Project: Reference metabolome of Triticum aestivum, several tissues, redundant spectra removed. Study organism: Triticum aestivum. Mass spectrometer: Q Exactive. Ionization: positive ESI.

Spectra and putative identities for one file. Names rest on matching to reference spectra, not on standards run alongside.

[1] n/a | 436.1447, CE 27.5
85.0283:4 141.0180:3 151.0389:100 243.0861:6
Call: Peaks explained: 243.0861 C11H15O6+, 151.0389 C8H7O3+. Likely formula C17H22O12 ([M+NH4]+, ion C17H26NO12+). Likely class: Tannins.
Candidates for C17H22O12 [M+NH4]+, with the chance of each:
- COc1cc(C(=O)OCC(O)CO)ccc1OC1OC(C(=O)O)C(O)C(O)C1O (in silico): 0.20
- not listed: 0.80

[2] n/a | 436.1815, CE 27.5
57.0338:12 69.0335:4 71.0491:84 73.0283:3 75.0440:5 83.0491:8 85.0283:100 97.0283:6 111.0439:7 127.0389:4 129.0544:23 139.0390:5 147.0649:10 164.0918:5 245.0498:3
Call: Assigned ions: 85.0283 C4H5O2+, 71.0491 C4H7O+, 57.0338 C3H5O+. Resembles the [M+NH4]+ spectrum of 4-Acetyl-2-methoxyphenyl 6-O-(6-deoxy-alpha-L-mannopyranosyl)-beta-D-glucopyranoside (COc1cc(C(C)=O)ccc1OC1OC(COC2OC(C)C(O)C(O)C2O)C(O)C(O)C1O, m/z 492.2076); the precursor differs by -C3H4O. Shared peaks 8, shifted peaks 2. Formula C18H26O11, [M+NH4]+. Treat the relationship as a lead only.

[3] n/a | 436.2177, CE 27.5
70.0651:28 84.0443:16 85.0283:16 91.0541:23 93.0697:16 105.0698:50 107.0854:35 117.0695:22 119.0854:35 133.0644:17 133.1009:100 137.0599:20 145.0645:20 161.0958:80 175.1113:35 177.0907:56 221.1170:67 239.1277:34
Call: Peaks explained: 221.1170 C13H17O3+, 177.0907 C11H13O2+, 161.0958 C11H13O+, 133.1009 C10H13+. The ion is C19H34NO10+.

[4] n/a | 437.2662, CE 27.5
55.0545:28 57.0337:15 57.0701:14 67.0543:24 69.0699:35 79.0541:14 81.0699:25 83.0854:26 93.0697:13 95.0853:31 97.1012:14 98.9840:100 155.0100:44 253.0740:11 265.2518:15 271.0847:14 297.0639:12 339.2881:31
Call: Main product ions: 339.2881 C21H39O3+, 155.0100 C3H8O5P+, 98.9840 H4O4P+, 95.0853 C7H11+. C21H41O7P, [M+H]+: LPA 18:1 or an isomer (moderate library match). Compound class: lysophosphatidic acid.

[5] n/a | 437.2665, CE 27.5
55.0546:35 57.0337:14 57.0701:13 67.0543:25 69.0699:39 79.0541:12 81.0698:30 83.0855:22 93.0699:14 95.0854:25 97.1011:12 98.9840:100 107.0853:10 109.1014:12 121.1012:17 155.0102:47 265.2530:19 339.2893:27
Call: Main product ions: 339.2893 C21H39O3+, 155.0102 C3H8O5P+, 98.9840 H4O4P+, 81.0698 C6H9+. Level 3: C21H41O7P | [M+H]+ | LPA 18:1 or isomer. Belongs to lysophosphatidic acid.
